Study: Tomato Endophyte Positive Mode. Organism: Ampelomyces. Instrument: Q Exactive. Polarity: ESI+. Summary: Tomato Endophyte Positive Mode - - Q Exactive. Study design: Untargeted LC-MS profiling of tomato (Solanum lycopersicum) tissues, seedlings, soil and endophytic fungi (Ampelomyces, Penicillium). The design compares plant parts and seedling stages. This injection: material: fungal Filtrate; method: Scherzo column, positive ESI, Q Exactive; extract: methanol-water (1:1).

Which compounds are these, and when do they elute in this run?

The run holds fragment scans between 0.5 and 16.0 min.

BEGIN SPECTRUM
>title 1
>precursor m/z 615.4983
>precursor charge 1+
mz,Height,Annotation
79.054,17,C6H7+
81.070,37,C6H9+
83.086,12,C6H11+
91.054,12,C7H7+
93.070,27,C7H9+
95.085,33,C7H11+
97.101,9,C7H13+
105.070,18,C8H9+
107.085,19,C8H11+
109.101,15,C8H13+
119.086,23,C9H11+
121.101,15,C9H13+
123.117,6,C9H15+
131.086,15,C10H11+
133.101,14,C10H13+
135.117,12,C10H15+
145.101,16,C11H13+
147.117,11,C11H15+
149.132,8,C11H17+
157.101,6,C12H13+
159.117,11,C12H15+
161.132,11,C12H17+
171.117,6,C13H15+
175.148,7,C13H19+
447.347,6,C28H47O4+
523.453,7,C36H59O2+
597.489,10,C39H65O4+
615.498,100,C39H67O5+ precursor
END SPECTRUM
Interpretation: Likely formula C39H66O5 ([M+H]+, ion C39H67O5+). Likely class: Glycerolipids. Eluted at 13.8 min.

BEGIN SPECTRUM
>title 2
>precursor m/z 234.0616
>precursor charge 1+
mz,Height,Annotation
70.065,53,C4H8N+
71.073,100,
82.065,2,
85.011,2,
87.026,1,
102.037,4,
102.055,2,
113.005,1,
118.998,2,
128.071,3,
131.016,3,
150.076,2,
206.067,64,C8H16NOS2+
234.062,30,C9H16NO2S2+ precursor
END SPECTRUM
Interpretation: Formula C9H15NO2S2 ([M+H]+), rings plus double bonds: 3. No structure assigned. Eluted at 10.8 min.

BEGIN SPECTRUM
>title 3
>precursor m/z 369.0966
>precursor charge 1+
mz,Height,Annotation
91.054,14,C7H7+
107.049,14,C7H7O+
120.057,27,C8H8O+•
121.028,12,C7H5O2+
121.065,14,C8H9O+
131.049,12,C9H7O+
179.086,13,C14H11+
181.065,18,C13H9O+
189.070,9,C15H9+
191.085,8,C15H11+
207.080,51,C15H11O+
219.081,19,C16H11O+
221.060,9,C15H9O2+
225.091,13,C15H13O2+
235.075,100,C16H11O2+
236.083,8,
237.091,31,C16H13O2+
247.075,16,C17H11O2+
253.086,40,C16H13O3+
263.070,51,C17H11O3+
264.078,11,C17H12O3+•
265.085,19,C17H13O3+
281.080,35,C17H13O4+
291.064,27,C18H11O4+
293.080,10,
295.095,9,
309.075,23,C18H13O5+
337.071,9,C19H13O6+
END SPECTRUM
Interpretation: Ion formula C20H17O7+; adduct and structure open. Eluted at 10.7 min.

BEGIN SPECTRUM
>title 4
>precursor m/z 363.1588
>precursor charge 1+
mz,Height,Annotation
191.086,2,C15H11+
196.088,2,
202.078,2,
219.080,9,C16H11O+
220.088,5,
221.096,7,C16H13O+
235.112,5,C17H15O+
236.083,2,
239.107,2,
247.075,28,C17H11O2+
248.082,4,
249.091,9,C17H13O2+
263.070,10,C17H11O3+
263.106,4,
275.070,38,C18H11O3+
279.101,43,C18H15O3+
289.121,2,
295.095,2,
304.146,2,
307.096,100,C19H15O4+
313.121,4,C22H17O2+
331.133,91,C22H19O3+
345.148,5,C23H21O3+
363.159,36,C23H23O4+ precursor
END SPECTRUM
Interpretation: Level 3: related to the [M+H-H2O]+ ion of Butyrolactone I, COC(=O)C1(Cc2ccc(O)c(CC=C(C)C)c2)OC(=O)C(O)=C1c1ccc(O)cc1, with -CO2 (-43.9898 Da). That gives C23H23O4+. The link is tentative. Eluted at 10.7 min.

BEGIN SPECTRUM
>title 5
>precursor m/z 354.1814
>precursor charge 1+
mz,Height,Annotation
97.076,2,
125.071,57,C6H9N2O+
139.050,5,C6H7N2O2+
140.059,4,
141.066,9,C6H9N2O2+
146.060,16,C9H8NO+
153.066,81,C7H9N2O2+
154.074,14,C7H10N2O2+•
158.060,2,
169.061,2,
186.092,2,
200.107,3,
201.115,5,
202.123,2,
206.081,4,C11H12NO3+
238.074,5,
241.097,2,
252.114,2,
253.097,16,C15H13N2O2+
270.124,30,C15H16N3O2+
280.108,6,C16H14N3O2+
285.109,3,
286.118,5,C15H16N3O3+
292.118,2,
298.118,18,C16H16N3O3+
326.186,9,C19H24N3O2+
336.171,5,C20H22N3O2+
354.182,100,C20H24N3O3+ precursor
END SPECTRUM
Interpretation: Likely formula C20H23N3O3 ([M+H]+, ion C20H24N3O3+). Likely class: Indoles and derivatives. Eluted at 11.5 min.
Chance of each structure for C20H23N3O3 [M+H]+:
  0.40 Astepyrazinol B, COc1nc(C)c(=O)[nH]c1CC1C(=O)Nc2c(CC=C(C)C)cccc21
  0.60 not listed

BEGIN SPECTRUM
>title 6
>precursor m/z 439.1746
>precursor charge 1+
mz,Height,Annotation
121.028,10,C7H5O2+
131.049,11,C9H7O+
133.065,7,C9H9O+
147.044,4,C9H7O2+
157.101,9,C12H13+
159.044,4,C10H7O2+
175.039,9,C10H7O3+
175.112,100,C12H15O+
189.091,4,C12H13O2+
203.034,25,C11H7O4+
235.075,5,C16H11O2+
237.091,5,C16H13O2+
247.075,6,C17H11O2+
251.070,5,C16H11O3+
263.070,9,C17H11O3+
264.078,4,
265.085,7,C17H13O3+
275.070,9,C18H11O3+
293.080,13,C18H13O4+
309.074,5,
319.132,12,C21H19O3+
320.140,7,
321.112,4,C20H17O4+
331.133,15,C22H19O3+
347.129,11,C22H19O4+
349.144,7,C22H21O4+
365.140,6,
393.133,24,C23H21O6+
END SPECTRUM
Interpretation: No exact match. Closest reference: Butyrolactone I, COC(=O)C1(Cc2ccc(O)c(CC=C(C)C)c2)OC(=O)C(=O)C1c1ccc(O)cc1 ([M+H]+ 425.1595), shifted by +14.0157 (+CH2). Formula C25H26O7, [M+H]+. Most simply one more CH2 (methylated form or homolog), position undetermined. Eluted at 11.0 min.

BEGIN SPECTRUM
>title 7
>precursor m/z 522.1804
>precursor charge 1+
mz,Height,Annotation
81.070,1,
86.006,1,
87.027,1,
95.086,1,
100.039,12,C4H6NO2+
102.037,1,
106.065,10,C7H8N+
114.037,1,
116.049,6,C8H6N+
128.053,54,C6H10NS+
143.060,48,C9H7N2+
145.080,1,
146.063,6,C6H12NOS+
147.092,2,
157.076,3,
160.042,1,
171.055,8,
174.058,91,C7H12NO2S+
189.066,46,C10H9N2O2+
191.085,42,
217.061,80,
303.124,3,
304.107,100,
331.118,12,C19H15N4O2+
332.103,6,
337.274,5,
447.344,1,
522.180,13,C26H28N5O5S+ precursor
END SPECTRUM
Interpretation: Likely formula C26H27N5O5S ([M+H]+, ion C26H28N5O5S+). Eluted at 10.9 min.

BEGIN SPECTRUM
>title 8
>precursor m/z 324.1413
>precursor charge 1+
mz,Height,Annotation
79.054,2,
81.070,32,C6H9+
83.086,1,
95.086,6,C7H11+
106.065,6,C7H8N+
109.101,1,
115.039,13,C5H7O3+
120.081,2,
123.117,59,C9H15+
133.050,1,
155.032,100,C5H8NaO4+
160.044,1,
170.950,1,
266.110,1,
277.141,78,
279.121,4,C13H20NaO5+
300.743,1,
301.738,1,
324.143,41,C14H23NNaO6+ precursor
END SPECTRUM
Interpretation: Likely formula C14H23NO6 ([M+Na]+, ion C14H23NNaO6+). Likely class: Fatty Acyls. Eluted at 11.3 min.

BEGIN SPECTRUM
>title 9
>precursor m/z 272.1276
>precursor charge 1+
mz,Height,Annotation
98.975,3,
111.044,5,C6H7O2+
116.986,3,
134.997,2,
142.065,8,C10H8N+
144.081,3,C10H10N+
155.073,3,
156.081,2,
161.012,3,
167.107,2,
174.992,2,
184.076,24,C12H10NO+
193.088,1,
194.096,16,C14H12N+
198.091,10,C13H12NO+
208.113,6,C15H14N+
210.092,3,C14H12NO+
211.079,2,
211.099,48,C14H13NO+•
224.107,1,
226.123,64,C15H16NO+
234.076,21,
244.133,3,C15H18NO2+
248.992,1,
254.117,42,C16H16NO2+
254.144,2,
267.002,2,
272.128,100,C16H18NO3+ precursor
END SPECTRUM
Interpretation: Formula only (level 4): C16H17NO3, [M+H]+. Eluted at 11.0 min.

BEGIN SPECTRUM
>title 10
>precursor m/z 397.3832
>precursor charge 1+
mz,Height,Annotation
71.086,10,C5H11+
79.054,14,C6H7+
81.070,56,C6H9+
83.086,20,C6H11+
91.054,17,C7H7+
93.070,27,C7H9+
95.086,54,C7H11+
97.101,13,C7H13+
105.070,31,C8H9+
107.086,29,C8H11+
109.101,58,C8H13+
119.086,77,C9H11+
121.101,27,C9H13+
123.042,11,
123.117,21,C9H15+
133.101,28,C10H13+
135.117,49,C10H15+
147.117,81,C11H15+
149.132,22,C11H17+
161.132,60,C12H17+
163.148,11,C12H19+
175.148,22,C13H19+
203.180,12,C15H23+
209.078,17,
215.180,13,C16H23+
243.211,11,C18H27+
336.227,17,
397.383,100,C29H49+ precursor
END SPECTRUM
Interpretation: Ion formula C29H49+; adduct and structure open. Likely class: Steroids and steroid derivatives. Eluted at 11.3 min.
Chance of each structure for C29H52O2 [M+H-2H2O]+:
  0.09 CCC(CCC(C)C1CCC2C3CCC4CC(O)CCC4(C)C3CC(O)C12C)C(C)C
  0.07 Stigmastane-3,6-diol, CCC(CCC(C)C1CCC2C3CC(O)C4CC(O)CCC4(C)C3CCC12C)C(C)C
  0.84 not listed

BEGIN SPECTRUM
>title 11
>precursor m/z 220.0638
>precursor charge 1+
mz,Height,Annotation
70.065,3,
72.045,2,
75.027,9,C3H7S+
85.011,2,
87.026,72,C4H7S+
88.039,100,C3H6NO2+
89.042,3,
100.039,28,C4H6NO2+
105.037,6,C4H9OS+
115.021,21,C5H7OS+
116.071,2,
128.053,18,C6H10NS+
133.032,20,C5H9O2S+
146.045,24,C5H8NO4+
174.058,88,C7H12NO2S+
192.066,1,
220.064,23,C8H14NO4S+ precursor
END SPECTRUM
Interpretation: Likely formula C8H13NO4S ([M+H]+, ion C8H14NO4S+). Likely class: Carboxylic acids and derivatives. Eluted at 10.9 min.
Chance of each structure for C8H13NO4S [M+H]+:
  0.45 2,5,5-trimethyl-1,3-thiazolidine-2,4-dicarboxylic acid, CC1(C(=O)O)NC(C(=O)O)C(C)(C)S1
  0.06 CC1(C)SC(CC(=O)O)NC1C(=O)O
  0.49 not listed

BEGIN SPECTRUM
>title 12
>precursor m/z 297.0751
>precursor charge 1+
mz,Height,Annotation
79.054,1,
91.054,2,
95.049,3,
105.034,1,C7H5O+
107.049,10,C7H7O+
119.049,4,C8H7O+
121.028,15,C7H5O2+
123.044,2,C7H7O2+
131.049,3,C9H7O+
133.028,3,C8H5O2+
135.044,9,C8H7O2+
147.044,13,C9H7O2+ coumaroyl acylium
151.039,2,C8H7O3+
161.023,3,C9H5O3+
163.039,4,C9H7O3+
167.085,3,C13H11+
175.039,5,C10H7O3+
177.070,3,C14H9+
195.081,6,C14H11O+
205.065,4,C15H9O+
207.081,4,C15H11O+
223.076,78,C15H11O2+
233.060,7,C16H9O2+
234.068,2,
251.070,25,C16H11O3+
261.054,1,
279.065,12,C17H11O4+
297.075,100,C17H13O5+ precursor
END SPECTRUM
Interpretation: C17H12O5, [M+H]+, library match (level 2). SMILES O=C1OC(=Cc2ccc(O)cc2)C(=O)C1c1ccc(O)cc1. Eluted at 11.5 min.

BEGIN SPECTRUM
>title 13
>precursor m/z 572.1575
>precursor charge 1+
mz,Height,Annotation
106.065,3,
167.058,24,C9H8N2Na+
182.025,14,C6H9NNaO2S+
195.053,2,
196.037,2,
201.066,3,
213.064,2,
223.048,78,
240.075,48,C11H11N3NaO2+
241.058,7,C11H10N2NaO3+
251.091,4,
264.075,2,
326.126,4,
328.105,34,
340.106,15,
356.100,2,
369.133,34,
396.142,5,
413.122,100,C21H18N4NaO4+
500.172,3,
544.163,2,
572.158,29,C27H27N5NaO6S+ precursor
END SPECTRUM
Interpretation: Likely formula C27H27N5O6S ([M+Na]+, ion C27H27N5NaO6S+). Likely class: Peptidomimetics. Eluted at 11.7 min.

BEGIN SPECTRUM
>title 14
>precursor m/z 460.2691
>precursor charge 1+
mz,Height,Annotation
83.049,2,
85.028,2,
91.054,3,
107.086,11,C8H11+
111.044,2,
119.086,100,C9H11+
129.055,2,
133.064,2,
135.080,24,C9H11O+
147.065,2,
281.138,4,
415.212,5,C24H31O6+
END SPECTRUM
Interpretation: Precursor ion composition C26H38NO6+; no structure assigned. Eluted at 11.3 min.
